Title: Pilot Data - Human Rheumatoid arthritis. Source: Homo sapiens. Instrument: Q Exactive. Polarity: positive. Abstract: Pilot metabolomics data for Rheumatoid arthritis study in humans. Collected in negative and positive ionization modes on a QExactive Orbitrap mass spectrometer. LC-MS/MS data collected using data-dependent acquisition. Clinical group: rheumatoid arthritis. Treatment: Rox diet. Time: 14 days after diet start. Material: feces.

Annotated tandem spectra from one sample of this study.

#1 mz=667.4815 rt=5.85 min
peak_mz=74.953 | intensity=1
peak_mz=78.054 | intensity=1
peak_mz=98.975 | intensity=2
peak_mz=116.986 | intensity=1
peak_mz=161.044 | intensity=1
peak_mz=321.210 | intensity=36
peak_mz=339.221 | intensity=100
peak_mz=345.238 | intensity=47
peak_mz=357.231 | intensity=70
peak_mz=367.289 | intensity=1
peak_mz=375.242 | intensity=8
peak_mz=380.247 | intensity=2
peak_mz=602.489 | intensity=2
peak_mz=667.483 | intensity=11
No annotation.

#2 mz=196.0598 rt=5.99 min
peak_mz=104.049 | intensity=4 | label=C7H6N+ (C2H4O4 lost)
peak_mz=106.065 | intensity=1
peak_mz=113.964 | intensity=3
peak_mz=131.974 | intensity=2
peak_mz=132.044 | intensity=20 | label=C8H6NO+ (CH2O2 + H2O lost)
peak_mz=134.060 | intensity=35 | label=C8H8NO+ (CH2O3 lost)
peak_mz=144.056 | intensity=2
peak_mz=153.042 | intensity=12 | label=C7H7NO3+•
peak_mz=160.039 | intensity=14 | label=C9H6NO2+ (2 H2O lost)
peak_mz=178.050 | intensity=100 | label=C9H8NO3+ (H2O lost)
peak_mz=196.060 | intensity=69 | label=C9H10NO4+ (precursor)
Likely formula C9H9NO4 ([M+H]+, ion C9H10NO4+).
Candidates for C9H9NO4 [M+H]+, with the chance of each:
  N-Acetyl Mesalazine, CC(=O)Nc1ccc(O)c(C(=O)O)c1 13%
  none of these 87%

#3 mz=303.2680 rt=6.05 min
peak_mz=67.055 | intensity=20 | label=C5H7+
peak_mz=69.070 | intensity=20 | label=C5H9+
peak_mz=81.034 | intensity=34
peak_mz=81.070 | intensity=33 | label=C6H9+
peak_mz=83.086 | intensity=19 | label=C6H11+
peak_mz=93.070 | intensity=24 | label=C7H9+
peak_mz=95.086 | intensity=37 | label=C7H11+
peak_mz=107.085 | intensity=20 | label=C8H11+ (C13H24O lost)
peak_mz=109.101 | intensity=19 | label=C8H13+ (C13H22O lost)
peak_mz=119.086 | intensity=20 | label=C9H11+ (C12H24O lost)
peak_mz=121.101 | intensity=30 | label=C9H13+ (C12H22O lost)
peak_mz=133.101 | intensity=20 | label=C10H13+ (C11H22O lost)
peak_mz=285.258 | intensity=30 | label=C21H33+ (H2O lost)
peak_mz=303.268 | intensity=100 | label=C21H35O+ (precursor)
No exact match. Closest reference: FA 18:3 ([M+H-H2O]+ 261.2213), shifted by +42.0470 (+C3H6). 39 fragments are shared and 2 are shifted. That gives C21H35O+. Most simply C3H6 more (longer chain), position undetermined. Treat the relationship as a lead only.

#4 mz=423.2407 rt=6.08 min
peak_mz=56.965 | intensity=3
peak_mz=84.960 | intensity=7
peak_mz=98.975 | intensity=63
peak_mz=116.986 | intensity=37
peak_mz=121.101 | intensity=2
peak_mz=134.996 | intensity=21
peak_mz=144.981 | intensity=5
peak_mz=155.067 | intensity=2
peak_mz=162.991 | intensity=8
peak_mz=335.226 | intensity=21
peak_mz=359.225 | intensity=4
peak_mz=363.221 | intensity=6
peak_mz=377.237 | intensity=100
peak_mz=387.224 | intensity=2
Unassigned.

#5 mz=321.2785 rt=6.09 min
peak_mz=55.055 | intensity=25 | label=C4H7+
peak_mz=67.055 | intensity=84 | label=C5H7+
peak_mz=69.070 | intensity=48 | label=C5H9+
peak_mz=79.054 | intensity=32 | label=C6H7+
peak_mz=81.070 | intensity=100 | label=C6H9+
peak_mz=83.086 | intensity=25 | label=C6H11+
peak_mz=87.044 | intensity=52 | label=C4H7O2+
peak_mz=93.070 | intensity=46 | label=C7H9+
peak_mz=95.086 | intensity=95 | label=C7H11+
peak_mz=107.085 | intensity=30 | label=C8H11+
peak_mz=109.101 | intensity=41 | label=C8H13+
peak_mz=113.060 | intensity=49 | label=C6H9O2+
peak_mz=121.101 | intensity=37 | label=C9H13+
peak_mz=321.279 | intensity=58 | label=C21H37O2+ (precursor)
The ion is C21H37O2+.

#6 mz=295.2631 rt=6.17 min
peak_mz=55.055 | intensity=6 | label=C4H7+
peak_mz=57.070 | intensity=7 | label=C4H9+
peak_mz=67.055 | intensity=15 | label=C5H7+
peak_mz=69.070 | intensity=11 | label=C5H9+
peak_mz=81.070 | intensity=23 | label=C6H9+
peak_mz=83.086 | intensity=11 | label=C6H11+
peak_mz=87.044 | intensity=24 | label=C4H7O2+
peak_mz=93.070 | intensity=7 | label=C7H9+
peak_mz=95.049 | intensity=17 | label=C6H7O+
peak_mz=95.086 | intensity=18 | label=C7H11+
peak_mz=97.101 | intensity=8 | label=C7H13+ (C12H22O2 lost)
peak_mz=109.101 | intensity=9 | label=C8H13+ (C11H22O2 lost)
peak_mz=113.060 | intensity=100 | label=C6H9O2+ (C13H26 lost)
peak_mz=295.263 | intensity=36 | label=C19H35O2+ (precursor)
The ion is C19H35O2+.

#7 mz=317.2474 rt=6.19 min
peak_mz=67.055 | intensity=20 | label=C5H7+
peak_mz=69.070 | intensity=11 | label=C5H9+
peak_mz=81.070 | intensity=28 | label=C6H9+
peak_mz=93.070 | intensity=13 | label=C7H9+
peak_mz=95.085 | intensity=28 | label=C7H11+
peak_mz=109.101 | intensity=23 | label=C8H13+
peak_mz=119.085 | intensity=11 | label=C9H11+ (C12H22O2 lost)
peak_mz=121.101 | intensity=13 | label=C9H13+ (C12H20O2 lost)
peak_mz=123.117 | intensity=11 | label=C9H15+ (C12H18O2 lost)
peak_mz=145.101 | intensity=14 | label=C11H13+ (C10H20O2 lost)
peak_mz=173.133 | intensity=13 | label=C13H17+ (C8H16O2 lost)
peak_mz=243.211 | intensity=17 | label=C18H27+ (C3H6O2 lost)
peak_mz=299.236 | intensity=22 | label=C21H31O+ (H2O lost)
peak_mz=317.247 | intensity=100 | label=C21H33O2+ (precursor)
The ion is C21H33O2+.

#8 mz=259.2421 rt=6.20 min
peak_mz=67.055 | intensity=15 | label=C5H7+ (C14H24 lost)
peak_mz=81.070 | intensity=23 | label=C6H9+ (C13H22 lost)
peak_mz=93.070 | intensity=20 | label=C7H9+ (C12H22 lost)
peak_mz=95.086 | intensity=21 | label=C7H11+ (C12H20 lost)
peak_mz=105.070 | intensity=11 | label=C8H9+ (C11H22 lost)
peak_mz=107.086 | intensity=17 | label=C8H11+ (C11H20 lost)
peak_mz=121.101 | intensity=29 | label=C9H13+ (C10H18 lost)
peak_mz=133.101 | intensity=22 | label=C10H13+ (C9H18 lost)
peak_mz=135.117 | intensity=21 | label=C10H15+ (C9H16 lost)
peak_mz=147.117 | intensity=11 | label=C11H15+ (C8H16 lost)
peak_mz=161.133 | intensity=12 | label=C12H17+ (C7H14 lost)
peak_mz=163.149 | intensity=12 | label=C12H19+ (C7H12 lost)
peak_mz=235.896 | intensity=13
peak_mz=259.242 | intensity=100 | label=C19H31+ (precursor)
The ion is C19H31+.

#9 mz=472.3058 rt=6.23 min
peak_mz=67.055 | intensity=16 | label=C5H7+
peak_mz=81.070 | intensity=20 | label=C6H9+
peak_mz=93.070 | intensity=11 | label=C7H9+
peak_mz=95.086 | intensity=22 | label=C7H11+
peak_mz=107.085 | intensity=8 | label=C8H11+
peak_mz=109.101 | intensity=11 | label=C8H13+
peak_mz=121.101 | intensity=11 | label=C9H13+
peak_mz=133.101 | intensity=5 | label=C10H13+
peak_mz=134.060 | intensity=12 | label=C8H8NO+
peak_mz=176.035 | intensity=8 | label=C9H6NO3+
peak_mz=178.050 | intensity=22 | label=C9H8NO3+
peak_mz=194.045 | intensity=33 | label=C9H8NO4+
peak_mz=196.061 | intensity=100 | label=C9H10NO4+
peak_mz=319.263 | intensity=10 | label=C21H35O2+ (C7H7NO3 lost)
Best ion formula, uncertain: C28H42NO5+.

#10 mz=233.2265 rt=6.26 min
peak_mz=67.055 | intensity=30 | label=C5H7+ (C12H22 lost)
peak_mz=69.070 | intensity=8 | label=C5H9+ (C12H20 lost)
peak_mz=79.054 | intensity=17 | label=C6H7+ (C11H22 lost)
peak_mz=81.070 | intensity=57 | label=C6H9+ (C11H20 lost)
peak_mz=93.070 | intensity=27 | label=C7H9+ (C10H20 lost)
peak_mz=95.086 | intensity=57 | label=C7H11+ (C10H18 lost)
peak_mz=107.086 | intensity=22 | label=C8H11+ (C9H18 lost)
peak_mz=109.101 | intensity=22 | label=C8H13+ (C9H16 lost)
peak_mz=121.101 | intensity=83 | label=C9H13+ (C8H16 lost)
peak_mz=123.117 | intensity=11 | label=C9H15+ (C8H14 lost)
peak_mz=135.117 | intensity=50 | label=C10H15+ (C7H14 lost)
peak_mz=137.133 | intensity=9 | label=C10H17+ (C7H12 lost)
peak_mz=149.133 | intensity=20 | label=C11H17+ (C6H12 lost)
peak_mz=233.227 | intensity=100 | label=C17H29+ (precursor)
The ion is C17H29+.

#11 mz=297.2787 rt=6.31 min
peak_mz=57.070 | intensity=26 | label=C4H9+
peak_mz=67.055 | intensity=16 | label=C5H7+
peak_mz=69.070 | intensity=14 | label=C5H9+
peak_mz=71.086 | intensity=21 | label=C5H11+
peak_mz=81.070 | intensity=22 | label=C6H9+
peak_mz=83.086 | intensity=16 | label=C6H11+
peak_mz=87.044 | intensity=29 | label=C4H7O2+
peak_mz=93.070 | intensity=13 | label=C7H9+
peak_mz=95.086 | intensity=25 | label=C7H11+
peak_mz=97.101 | intensity=12 | label=C7H13+
peak_mz=109.101 | intensity=13 | label=C8H13+ (C11H24O2 lost)
peak_mz=121.101 | intensity=16 | label=C9H13+ (C10H24O2 lost)
peak_mz=279.268 | intensity=31 | label=C19H35O+ (H2O lost)
peak_mz=297.279 | intensity=100 | label=C19H37O2+ (precursor)
The ion is C19H37O2+.

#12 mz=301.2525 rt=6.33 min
peak_mz=67.055 | intensity=47 | label=C5H7+
peak_mz=69.070 | intensity=16 | label=C5H9+
peak_mz=79.054 | intensity=19 | label=C6H7+
peak_mz=81.034 | intensity=74 | label=C5H5O+
peak_mz=81.070 | intensity=34 | label=C6H9+
peak_mz=91.054 | intensity=12 | label=C7H7+
peak_mz=93.070 | intensity=18 | label=C7H9+
peak_mz=95.049 | intensity=100 | label=C6H7O+
peak_mz=95.086 | intensity=30 | label=C7H11+
peak_mz=107.049 | intensity=28 | label=C7H7O+ (C14H26 lost)
peak_mz=109.101 | intensity=13 | label=C8H13+ (C13H20O lost)
peak_mz=121.065 | intensity=12 | label=C8H9O+ (C13H24 lost)
peak_mz=121.101 | intensity=15 | label=C9H13+ (C12H20O lost)
peak_mz=301.253 | intensity=26 | label=C21H33O+ (precursor)
The ion is C21H33O+.
Candidates, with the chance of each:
  2-[(1E,8Z,11Z)-heptadeca-1,8,11-trienyl]furan, CCCCCC=CCC=CCCCCCC=Cc1ccco1 as [M+H]+ 29%
  1,4-Epoxy-16-hydroxyheneicos-1,3,12,14-tetraene, CCCCCC(O)C=CC=CCCCCCCCc1ccco1 as [M+H-H2O]+ 9%
  none of these 62%

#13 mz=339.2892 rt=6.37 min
peak_mz=55.055 | intensity=20 | label=C4H7+
peak_mz=67.055 | intensity=59 | label=C5H7+
peak_mz=69.070 | intensity=38 | label=C5H9+
peak_mz=79.054 | intensity=19 | label=C6H7+
peak_mz=81.070 | intensity=93 | label=C6H9+
peak_mz=83.086 | intensity=39 | label=C6H11+
peak_mz=93.070 | intensity=29 | label=C7H9+
peak_mz=95.086 | intensity=100 | label=C7H11+
peak_mz=97.101 | intensity=29 | label=C7H13+
peak_mz=107.086 | intensity=22 | label=C8H11+
peak_mz=109.101 | intensity=62 | label=C8H13+
peak_mz=121.101 | intensity=53 | label=C9H13+
peak_mz=123.117 | intensity=22 | label=C9H15+
peak_mz=135.117 | intensity=39 | label=C10H15+
Likely formula C21H40O4 ([M+H-H2O]+, ion C21H39O3+). Likely class: Glycerolipids.

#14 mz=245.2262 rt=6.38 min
peak_mz=67.055 | intensity=12 | label=C5H7+ (C13H22 lost)
peak_mz=81.070 | intensity=15 | label=C6H9+ (C12H20 lost)
peak_mz=91.054 | intensity=13 | label=C7H7+ (C11H22 lost)
peak_mz=93.070 | intensity=15 | label=C7H9+ (C11H20 lost)
peak_mz=95.086 | intensity=15 | label=C7H11+ (C11H18 lost)
peak_mz=121.101 | intensity=25 | label=C9H13+ (C9H16 lost)
peak_mz=133.101 | intensity=25 | label=C10H13+ (C8H16 lost)
peak_mz=135.117 | intensity=11 | label=C10H15+ (C8H14 lost)
peak_mz=147.117 | intensity=22 | label=C11H15+ (C7H14 lost)
peak_mz=149.133 | intensity=13 | label=C11H17+ (C7H12 lost)
peak_mz=161.133 | intensity=20 | label=C12H17+ (C6H12 lost)
peak_mz=163.148 | intensity=18 | label=C12H19+ (C6H10 lost)
peak_mz=175.148 | intensity=16 | label=C13H19+ (C5H10 lost)
peak_mz=245.227 | intensity=100 | label=C18H29+ (precursor)
The ion is C18H29+. May be an in-source fragment.

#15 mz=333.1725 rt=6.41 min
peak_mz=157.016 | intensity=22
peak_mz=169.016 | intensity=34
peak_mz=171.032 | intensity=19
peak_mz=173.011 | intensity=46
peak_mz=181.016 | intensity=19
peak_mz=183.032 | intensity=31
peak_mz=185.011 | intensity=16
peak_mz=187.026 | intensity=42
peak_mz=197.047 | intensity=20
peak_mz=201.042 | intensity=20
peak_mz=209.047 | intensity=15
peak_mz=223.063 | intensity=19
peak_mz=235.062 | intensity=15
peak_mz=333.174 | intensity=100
Unassigned.

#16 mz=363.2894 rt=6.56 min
peak_mz=81.070 | intensity=36 | label=C6H9+
peak_mz=83.086 | intensity=34 | label=C6H11+
peak_mz=93.070 | intensity=30 | label=C7H9+
peak_mz=95.086 | intensity=43 | label=C7H11+
peak_mz=97.101 | intensity=32 | label=C7H13+
peak_mz=107.086 | intensity=32 | label=C8H11+
peak_mz=121.101 | intensity=100 | label=C9H13+
peak_mz=131.086 | intensity=31 | label=C10H11+
peak_mz=135.117 | intensity=41 | label=C10H15+
peak_mz=145.101 | intensity=32 | label=C11H13+
peak_mz=181.159 | intensity=53 | label=C12H21O+ (C11H18O2 lost)
peak_mz=247.242 | intensity=60 | label=C18H31+ (C5H8O3 lost)
peak_mz=285.258 | intensity=69 | label=C21H33+ (C2H6O3 lost)
peak_mz=303.268 | intensity=53 | label=C21H35O+ (C2H4O2 lost)
The ion is C23H39O3+.

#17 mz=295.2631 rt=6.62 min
peak_mz=55.018 | intensity=3
peak_mz=67.055 | intensity=3
peak_mz=69.034 | intensity=2
peak_mz=69.070 | intensity=2
peak_mz=71.049 | intensity=1
peak_mz=81.070 | intensity=3
peak_mz=83.086 | intensity=2
peak_mz=87.044 | intensity=9 | label=C4H7O2+
peak_mz=95.049 | intensity=19 | label=C6H7O+
peak_mz=95.086 | intensity=3
peak_mz=109.101 | intensity=2
peak_mz=113.060 | intensity=100 | label=C6H9O2+ (C13H26 lost)
peak_mz=121.101 | intensity=1
peak_mz=295.263 | intensity=26 | label=C19H35O2+ (precursor)
The ion is C19H35O2+.

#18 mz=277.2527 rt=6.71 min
peak_mz=55.055 | intensity=4
peak_mz=57.070 | intensity=3
peak_mz=67.055 | intensity=14 | label=C5H7+
peak_mz=69.034 | intensity=3
peak_mz=69.070 | intensity=5 | label=C5H9+
peak_mz=81.034 | intensity=5 | label=C5H5O+ (C14H28 lost)
peak_mz=81.070 | intensity=4 | label=C6H9+ (C13H24O lost)
peak_mz=83.086 | intensity=4 | label=C6H11+ (C13H22O lost)
peak_mz=91.054 | intensity=2
peak_mz=95.049 | intensity=100 | label=C6H7O+ (C13H26 lost)
peak_mz=95.086 | intensity=4
peak_mz=97.101 | intensity=3
peak_mz=109.065 | intensity=3
peak_mz=277.253 | intensity=36 | label=C19H33O+ (precursor)
The ion is C19H33O+.
Candidates, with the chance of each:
  1-(furan-2-yl)pentadecan-1-ol, CCCCCCCCCCCCCCC(O)c1ccco1 as [M+H-H2O]+ 8%
  2-[(E)-pentadec-1-enyl]furan, CCCCCCCCCCCCCC=Cc1ccco1 as [M+H]+ 6%
  none of these 86%

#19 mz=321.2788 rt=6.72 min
peak_mz=67.055 | intensity=8 | label=C5H7+
peak_mz=81.070 | intensity=10 | label=C6H9+
peak_mz=83.086 | intensity=4 | label=C6H11+
peak_mz=87.044 | intensity=12 | label=C4H7O2+
peak_mz=93.070 | intensity=5 | label=C7H9+
peak_mz=95.049 | intensity=16 | label=C6H7O+
peak_mz=95.086 | intensity=8 | label=C7H11+
peak_mz=109.101 | intensity=5 | label=C8H13+
peak_mz=113.060 | intensity=100 | label=C6H9O2+
peak_mz=121.101 | intensity=8 | label=C9H13+
peak_mz=135.117 | intensity=6 | label=C10H15+ (C11H22O2 lost)
peak_mz=239.201 | intensity=14 | label=C15H27O2+ (C6H10 lost)
peak_mz=247.242 | intensity=6 | label=C18H31+ (C3H6O2 lost)
peak_mz=321.279 | intensity=16 | label=C21H37O2+ (precursor)
Likely formula C21H36O2 ([M+H]+, ion C21H37O2+).

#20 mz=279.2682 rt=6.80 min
peak_mz=55.055 | intensity=8 | label=C4H7+
peak_mz=57.070 | intensity=18 | label=C4H9+
peak_mz=67.055 | intensity=13 | label=C5H7+
peak_mz=69.034 | intensity=8 | label=C4H5O+
peak_mz=69.070 | intensity=11 | label=C5H9+
peak_mz=71.086 | intensity=11 | label=C5H11+
peak_mz=79.054 | intensity=12 | label=C6H7+
peak_mz=81.070 | intensity=11 | label=C6H9+ (C13H26O lost)
peak_mz=83.049 | intensity=23 | label=C5H7O+ (C14H28 lost)
peak_mz=83.086 | intensity=8 | label=C6H11+ (C13H24O lost)
peak_mz=93.070 | intensity=14 | label=C7H9+ (C12H26O lost)
peak_mz=95.086 | intensity=11 | label=C7H11+ (C12H24O lost)
peak_mz=121.101 | intensity=9 | label=C9H13+ (C10H22O lost)
peak_mz=279.268 | intensity=100 | label=C19H35O+ (precursor)
The ion is C19H35O+.
Candidates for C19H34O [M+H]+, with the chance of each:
  nonadec-1-yn-4-one, C#CCC(=O)CCCCCCCCCCCCCCC 7%
  C#CC(O)C=CCCCCCCCCCCCCCC (in silico) 5%
  none of these 88%

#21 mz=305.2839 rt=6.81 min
peak_mz=57.070 | intensity=17 | label=C4H9+
peak_mz=67.055 | intensity=24 | label=C5H7+
peak_mz=69.070 | intensity=18 | label=C5H9+
peak_mz=81.034 | intensity=59 | label=C5H5O+
peak_mz=81.070 | intensity=44 | label=C6H9+
peak_mz=91.054 | intensity=19 | label=C7H7+
peak_mz=93.070 | intensity=21 | label=C7H9+
peak_mz=95.086 | intensity=47 | label=C7H11+
peak_mz=109.101 | intensity=26 | label=C8H13+ (C13H24O lost)
peak_mz=119.086 | intensity=22 | label=C9H11+ (C12H26O lost)
peak_mz=121.101 | intensity=28 | label=C9H13+ (C12H24O lost)
peak_mz=133.101 | intensity=25 | label=C10H13+ (C11H24O lost)
peak_mz=137.096 | intensity=17 | label=C9H13O+ (C12H24 lost)
peak_mz=305.284 | intensity=100 | label=C21H37O+ (precursor)
The ion is C21H37O+.

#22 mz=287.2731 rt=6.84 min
peak_mz=67.055 | intensity=16 | label=C5H7+
peak_mz=81.070 | intensity=24 | label=C6H9+
peak_mz=93.070 | intensity=18 | label=C7H9+ (C14H26 lost)
peak_mz=95.086 | intensity=25 | label=C7H11+ (C14H24 lost)
peak_mz=105.070 | intensity=16 | label=C8H9+ (C13H26 lost)
peak_mz=107.086 | intensity=15 | label=C8H11+ (C13H24 lost)
peak_mz=109.101 | intensity=17 | label=C8H13+ (C13H22 lost)
peak_mz=119.085 | intensity=16 | label=C9H11+ (C12H24 lost)
peak_mz=121.101 | intensity=32 | label=C9H13+ (C12H22 lost)
peak_mz=133.101 | intensity=28 | label=C10H13+ (C11H22 lost)
peak_mz=135.117 | intensity=22 | label=C10H15+ (C11H20 lost)
peak_mz=147.117 | intensity=27 | label=C11H15+ (C10H20 lost)
peak_mz=161.133 | intensity=22 | label=C12H17+ (C9H18 lost)
peak_mz=287.273 | intensity=100 | label=C21H35+ (precursor)
The ion is C21H35+.

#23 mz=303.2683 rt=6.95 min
peak_mz=67.055 | intensity=29 | label=C5H7+
peak_mz=69.070 | intensity=31 | label=C5H9+
peak_mz=81.034 | intensity=52
peak_mz=81.070 | intensity=45 | label=C6H9+
peak_mz=83.086 | intensity=24 | label=C6H11+
peak_mz=93.070 | intensity=24 | label=C7H9+
peak_mz=95.086 | intensity=39 | label=C7H11+
peak_mz=107.086 | intensity=24 | label=C8H11+ (C13H24O lost)
peak_mz=109.101 | intensity=26 | label=C8H13+ (C13H22O lost)
peak_mz=119.086 | intensity=21 | label=C9H11+ (C12H24O lost)
peak_mz=121.101 | intensity=33 | label=C9H13+ (C12H22O lost)
peak_mz=135.117 | intensity=22 | label=C10H15+ (C11H20O lost)
peak_mz=285.257 | intensity=20 | label=C21H33+ (H2O lost)
peak_mz=303.269 | intensity=100 | label=C21H35O+ (precursor)
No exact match. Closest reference: FA 20:3 ([M+H-H2O]+ 289.2526), shifted by +14.0157 (+CH2). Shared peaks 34, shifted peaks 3. That gives C21H35O+. Most simply one more CH2 (methylated form or homolog), position undetermined. The scaffold is a hypothesis.

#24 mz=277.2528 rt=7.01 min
peak_mz=55.055 | intensity=3
peak_mz=67.055 | intensity=16 | label=C5H7+
peak_mz=69.070 | intensity=4 | label=C5H9+
peak_mz=79.054 | intensity=4
peak_mz=81.070 | intensity=5 | label=C6H9+ (C13H24O lost)
peak_mz=83.086 | intensity=4 | label=C6H11+ (C13H22O lost)
peak_mz=85.102 | intensity=4
peak_mz=95.049 | intensity=100 | label=C6H7O+ (C13H26 lost)
peak_mz=95.085 | intensity=4
peak_mz=97.101 | intensity=4 | label=C7H13+ (C12H20O lost)
peak_mz=109.101 | intensity=3
peak_mz=114.913 | intensity=3
peak_mz=224.033 | intensity=4
peak_mz=277.253 | intensity=48 | label=C19H33O+ (precursor)
The ion is C19H33O+.
Candidates, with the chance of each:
  1-(furan-2-yl)pentadecan-1-ol, CCCCCCCCCCCCCCC(O)c1ccco1 as [M+H-H2O]+ 8%
  2-[(E)-pentadec-1-enyl]furan, CCCCCCCCCCCCCC=Cc1ccco1 as [M+H]+ 6%
  none of these 86%

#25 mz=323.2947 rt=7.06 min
peak_mz=55.018 | intensity=3
peak_mz=55.055 | intensity=4 | label=C4H7+
peak_mz=67.055 | intensity=16 | label=C5H7+
peak_mz=69.070 | intensity=8 | label=C5H9+
peak_mz=81.070 | intensity=17 | label=C6H9+
peak_mz=83.086 | intensity=11 | label=C6H11+
peak_mz=87.044 | intensity=9 | label=C4H7O2+
peak_mz=95.049 | intensity=12 | label=C6H7O+
peak_mz=95.086 | intensity=22 | label=C7H11+
peak_mz=97.101 | intensity=8 | label=C7H13+
peak_mz=109.101 | intensity=11 | label=C8H13+
peak_mz=113.060 | intensity=100 | label=C6H9O2+
peak_mz=123.117 | intensity=5 | label=C9H15+
peak_mz=323.296 | intensity=26 | label=C21H39O2+ (precursor)
Best ion formula, uncertain: C21H39O2+.

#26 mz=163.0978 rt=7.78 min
peak_mz=54.034 | intensity=75 | label=C3H4N+ (C5H7N3 lost)
peak_mz=64.078 | intensity=5
peak_mz=81.045 | intensity=39 | label=C4H5N2+ (C4H6N2 lost)
peak_mz=95.061 | intensity=9 | label=C5H7N2+ (C3H4N2 lost)
peak_mz=97.076 | intensity=10 | label=C5H9N2+ (C3H2N2 lost)
peak_mz=121.076 | intensity=5 | label=C7H9N2+ (CH2N2 lost)
peak_mz=122.071 | intensity=93 | label=C6H8N3+ (C2H3N lost)
peak_mz=136.087 | intensity=50 | label=C7H10N3+ (HCN lost)
peak_mz=140.082 | intensity=14
peak_mz=163.098 | intensity=100 | label=C8H11N4+ (precursor)
The ion is C8H11N4+.

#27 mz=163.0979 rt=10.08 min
peak_mz=54.034 | intensity=40 | label=C3H4N+ (C5H7N3 lost)
peak_mz=81.045 | intensity=32 | label=C4H5N2+ (C4H6N2 lost)
peak_mz=95.060 | intensity=9 | label=C5H7N2+ (C3H4N2 lost)
peak_mz=97.076 | intensity=17 | label=C5H9N2+ (C3H2N2 lost)
peak_mz=121.076 | intensity=5 | label=C7H9N2+ (CH2N2 lost)
peak_mz=122.071 | intensity=66 | label=C6H8N3+ (C2H3N lost)
peak_mz=136.087 | intensity=40 | label=C7H10N3+ (HCN lost)
peak_mz=140.081 | intensity=12
peak_mz=146.072 | intensity=3 | label=C8H8N3+ (NH3 lost)
peak_mz=163.098 | intensity=100 | label=C8H11N4+ (precursor)
The ion is C8H11N4+.
